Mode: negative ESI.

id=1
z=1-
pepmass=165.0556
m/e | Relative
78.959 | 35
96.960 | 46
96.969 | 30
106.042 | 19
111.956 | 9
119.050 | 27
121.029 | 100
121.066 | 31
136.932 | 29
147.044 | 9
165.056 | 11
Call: The ion is C9H9O3-. It comes off at 8.2 min. CE 35.

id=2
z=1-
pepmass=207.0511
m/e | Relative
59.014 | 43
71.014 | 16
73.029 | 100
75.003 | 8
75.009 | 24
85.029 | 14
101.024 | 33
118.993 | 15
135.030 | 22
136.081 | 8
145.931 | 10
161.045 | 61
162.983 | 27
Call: The ion is C7H11O7-. Class: Organooxygen compounds. It comes off at 8.1 min. CE 35.

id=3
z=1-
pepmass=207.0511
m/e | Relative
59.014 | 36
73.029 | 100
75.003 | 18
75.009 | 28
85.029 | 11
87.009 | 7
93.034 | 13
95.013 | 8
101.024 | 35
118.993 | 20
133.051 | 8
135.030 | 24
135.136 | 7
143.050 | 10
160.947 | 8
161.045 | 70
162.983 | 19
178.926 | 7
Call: Peaks explained: 161.045 C6H9O5-, 101.024 C4H5O3-, 73.029 C3H5O2-, 59.014 C2H3O2-. The ion is C7H11O7-. Class: Organooxygen compounds. It comes off at 8.2 min. CE 35.

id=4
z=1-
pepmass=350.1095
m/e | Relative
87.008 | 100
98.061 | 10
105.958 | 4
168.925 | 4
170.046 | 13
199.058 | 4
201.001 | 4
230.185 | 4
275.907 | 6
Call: Fragments: 170.046 C7H8NO4-, 98.061 C5H8NO-, 87.008 C3H3O3-. C13H20NO10-; most likely C13H21NO10 as [M-H]-. No structure assigned. Class: Organooxygen compounds. It comes off at 8.0 min. CE 35.
Possible structures for C13H21NO10 [M-H]- (probability): N-Acetyl-9-O-acetylneuraminic acid, CC(=O)NC1C(O)CC(O)(C(=O)O)OC1C(O)C(O)COC(C)=O (0.49); 7-O-Acetyl-N-acetylneuraminic acid, CC(=O)NC1C(O)CC(O)(C(=O)O)OC1C(OC(C)=O)C(O)CO (0.11); CC(=O)NC1C(OC(C)=O)CC(O)(C(=O)O)OC1C(O)C(O)CO (0.06); CC(=O)NC1C(O)CC(O)(C(=O)O)OC1C(O)C(CO)OC(C)=O (0.04); something else (0.30)

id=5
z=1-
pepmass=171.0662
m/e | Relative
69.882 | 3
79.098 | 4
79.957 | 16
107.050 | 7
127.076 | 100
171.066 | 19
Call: Fragment formulas: 127.076 C7H11O2-, 107.050 C7H7O-. C8H11O4-; most likely C8H12O4 as [M-H]-. No structure assigned. It comes off at 7.9 min. CE 35.
Possible structures for C8H12O4 [M-H]- (probability): 1,4-Cyclohexanedicarboxylic acid, O=C(O)C1CCC(C(=O)O)CC1 (0.23); 1,2-Cyclohexanedicarboxylic acid, O=C(O)C1CCCCC1C(=O)O (0.07); 1,3-Cyclohexanedicarboxylic acid, O=C(O)C1CCCC(C(=O)O)C1 (0.06); cyclohexane-1,1-dicarboxylic acid, O=C(O)C1(C(=O)O)CCCCC1 (0.03); something else (0.61)

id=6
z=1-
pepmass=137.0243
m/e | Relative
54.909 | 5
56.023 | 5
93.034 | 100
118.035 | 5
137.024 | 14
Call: C7H5O3-; most likely C7H6O3 as [M-H]-. No structure assigned. It comes off at 8.1 min. CE 35.
Possible structures for C7H6O3 [M-H]- (probability): Salicylic acid, O=C(O)c1ccccc1O (0.36); something else (0.64)

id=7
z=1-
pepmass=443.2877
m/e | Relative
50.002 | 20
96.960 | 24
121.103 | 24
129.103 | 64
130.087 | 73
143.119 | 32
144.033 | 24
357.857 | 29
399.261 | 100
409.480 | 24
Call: C21H39N4O6-; most likely C21H40N4O6 as [M-H]-. No structure assigned. It comes off at 8.0 min. CE 35.

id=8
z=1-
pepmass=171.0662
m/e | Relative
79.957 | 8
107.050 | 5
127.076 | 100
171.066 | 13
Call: Fragment formulas: 127.076 C7H11O2-, 107.050 C7H7O-. C8H11O4-; most likely C8H12O4 as [M-H]-. No structure assigned. It comes off at 8.1 min. CE 35.
Possible structures for C8H12O4 [M-H]- (probability): 1,4-Cyclohexanedicarboxylic acid, O=C(O)C1CCC(C(=O)O)CC1 (0.23); 1,2-Cyclohexanedicarboxylic acid, O=C(O)C1CCCCC1C(=O)O (0.07); 1,3-Cyclohexanedicarboxylic acid, O=C(O)C1CCCC(C(=O)O)C1 (0.06); cyclohexane-1,1-dicarboxylic acid, O=C(O)C1(C(=O)O)CCCCC1 (0.03); something else (0.61)

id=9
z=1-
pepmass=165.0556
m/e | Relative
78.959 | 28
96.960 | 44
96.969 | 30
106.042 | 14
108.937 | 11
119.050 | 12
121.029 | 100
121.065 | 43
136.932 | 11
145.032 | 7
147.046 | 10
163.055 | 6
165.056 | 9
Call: Fragments: 121.065 C8H9O-, 121.029 C7H5O2-, 119.050 C8H7O-. The ion is C9H9O3-. It comes off at 7.9 min. CE 35.

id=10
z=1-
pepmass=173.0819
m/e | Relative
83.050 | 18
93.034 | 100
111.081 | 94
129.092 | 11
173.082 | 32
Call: C8H13O4-; most likely C8H14O4 as [M-H]-. No structure assigned. Class: Fatty Acyls. It comes off at 7.9 min. CE 35.
Possible structures for C8H14O4 [M-H]- (probability): Suberic acid, O=C(O)CCCCCCC(=O)O (0.30); 2-Ethyladipic acid, CCC(CCCC(=O)O)C(=O)O (0.03); something else (0.67)

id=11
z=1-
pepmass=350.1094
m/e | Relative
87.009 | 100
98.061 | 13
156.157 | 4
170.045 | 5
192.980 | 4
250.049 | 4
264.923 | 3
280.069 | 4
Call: C13H20NO10-; most likely C13H21NO10 as [M-H]-. No structure assigned. Class: Organooxygen compounds. It comes off at 8.0 min. CE 35.
Possible structures for C13H21NO10 [M-H]- (probability): N-Acetyl-9-O-acetylneuraminic acid, CC(=O)NC1C(O)CC(O)(C(=O)O)OC1C(O)C(O)COC(C)=O (0.47); 7-O-Acetyl-N-acetylneuraminic acid, CC(=O)NC1C(O)CC(O)(C(=O)O)OC1C(OC(C)=O)C(O)CO (0.10); CC(=O)NC(C(O)CC(=O)C(=O)O)C(O)C(O)C(O)COC(C)=O (0.05); CC(=O)NC1C(O)CC(O)(C(=O)O)OC1C(O)C(CO)OC(C)=O (0.04); CC(=O)NC1C(OC(C)=O)CC(O)(C(=O)O)OC1C(O)C(O)CO (0.03); something else (0.31)

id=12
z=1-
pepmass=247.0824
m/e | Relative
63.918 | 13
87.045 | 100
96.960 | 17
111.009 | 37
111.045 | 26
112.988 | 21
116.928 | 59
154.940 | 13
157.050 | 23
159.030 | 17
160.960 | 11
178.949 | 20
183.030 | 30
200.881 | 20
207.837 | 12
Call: Fragment formulas: 183.030 C8H7O5-, 111.009 C5H3O3-, 87.045 C4H7O2-. C10H15O7-; most likely C10H16O7 as [M-H]-. No structure assigned. Class: Carboxylic acids and derivatives. It comes off at 7.9 min. CE 35.
Possible structures for C10H16O7 [M-H]- (probability): CCOC(=O)CC(O)(CC(=O)OCC)C(=O)O (0.49); 5-ethoxy-3-ethoxycarbonyl-3-hydroxy-5-oxopentanoic acid, CCOC(=O)CC(O)(CC(=O)O)C(=O)OCC (0.19); something else (0.32)

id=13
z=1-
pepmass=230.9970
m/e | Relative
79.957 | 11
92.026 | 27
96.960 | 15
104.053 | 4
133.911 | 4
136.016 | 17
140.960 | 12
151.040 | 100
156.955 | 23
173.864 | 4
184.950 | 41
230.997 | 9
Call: Main product ions: 151.040 C8H7O3-, 96.960 HO4S-. C8H7O6S-; most likely C8H8O6S as [M-H]-. No structure assigned. It comes off at 8.2 min. CE 35.
Possible structures for C8H8O6S [M-H]- (probability): methyl-4-hydroxybenzoate O-sulfate, COC(=O)c1ccc(OS(=O)(=O)O)cc1 (0.27); Vanillin-4-sulfate, COc1cc(C=O)ccc1OS(=O)(=O)O (0.04); COC(=O)c1cccc(OS(=O)(=O)O)c1 (in silico) (0.04); something else (0.65)

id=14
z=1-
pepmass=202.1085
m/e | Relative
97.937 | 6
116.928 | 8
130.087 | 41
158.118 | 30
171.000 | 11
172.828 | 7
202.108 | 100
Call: C9H16NO4-; most likely C9H17NO4 as [M-H]-. No structure assigned. Class: Carboxylic acids and derivatives. It comes off at 8.0 min. CE 35.

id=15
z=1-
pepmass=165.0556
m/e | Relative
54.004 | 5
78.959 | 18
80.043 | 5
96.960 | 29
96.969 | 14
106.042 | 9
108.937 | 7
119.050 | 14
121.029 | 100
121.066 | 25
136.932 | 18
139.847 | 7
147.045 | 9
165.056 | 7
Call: Fragments: 147.045 C9H7O2-, 121.066 C8H9O-, 121.029 C7H5O2-, 119.050 C8H7O-. The ion is C9H9O3-. It comes off at 8.1 min. CE 35.

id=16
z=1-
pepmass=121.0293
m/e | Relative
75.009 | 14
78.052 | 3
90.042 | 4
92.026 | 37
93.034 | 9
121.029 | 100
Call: The ion is C7H5O2-. Class: Organooxygen compounds. May be an in-source fragment. It comes off at 7.9 min. CE 35.

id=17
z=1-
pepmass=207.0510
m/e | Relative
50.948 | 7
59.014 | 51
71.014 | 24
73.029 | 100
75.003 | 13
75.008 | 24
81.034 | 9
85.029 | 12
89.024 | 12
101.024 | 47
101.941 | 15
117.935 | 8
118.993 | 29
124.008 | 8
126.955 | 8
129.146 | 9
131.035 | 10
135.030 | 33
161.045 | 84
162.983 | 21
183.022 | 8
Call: Fragment formulas: 161.045 C6H9O5-, 135.030 C4H7O5-, 101.024 C4H5O3-, 73.029 C3H5O2-, 71.014 C3H3O2-, 59.014 C2H3O2-. The ion is C7H11O7-. Class: Organooxygen compounds. It comes off at 8.0 min. CE 35.

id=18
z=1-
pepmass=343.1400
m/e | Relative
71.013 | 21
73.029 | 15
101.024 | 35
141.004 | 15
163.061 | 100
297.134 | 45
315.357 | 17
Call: The ion is C16H23O8-. It comes off at 8.1 min. CE 35.

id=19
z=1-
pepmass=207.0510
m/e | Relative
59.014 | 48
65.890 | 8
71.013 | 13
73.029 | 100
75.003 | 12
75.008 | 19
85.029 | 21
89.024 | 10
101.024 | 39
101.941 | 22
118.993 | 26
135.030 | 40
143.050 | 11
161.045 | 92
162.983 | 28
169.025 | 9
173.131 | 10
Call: The ion is C7H11O7-. Class: Organooxygen compounds. It comes off at 7.9 min. CE 35.

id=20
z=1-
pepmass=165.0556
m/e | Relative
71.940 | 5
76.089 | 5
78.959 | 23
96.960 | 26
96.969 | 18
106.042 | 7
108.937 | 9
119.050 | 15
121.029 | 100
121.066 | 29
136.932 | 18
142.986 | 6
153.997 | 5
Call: The ion is C9H9O3-. It comes off at 8.0 min. CE 35.

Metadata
Species: Homo sapiens
Mass spectrometer: Thermo Fusion Tribrid Orbitrap
Material: colon biopsy
Clinical group: ulcerative colitis
Treatment: before FMT-AID
Sample: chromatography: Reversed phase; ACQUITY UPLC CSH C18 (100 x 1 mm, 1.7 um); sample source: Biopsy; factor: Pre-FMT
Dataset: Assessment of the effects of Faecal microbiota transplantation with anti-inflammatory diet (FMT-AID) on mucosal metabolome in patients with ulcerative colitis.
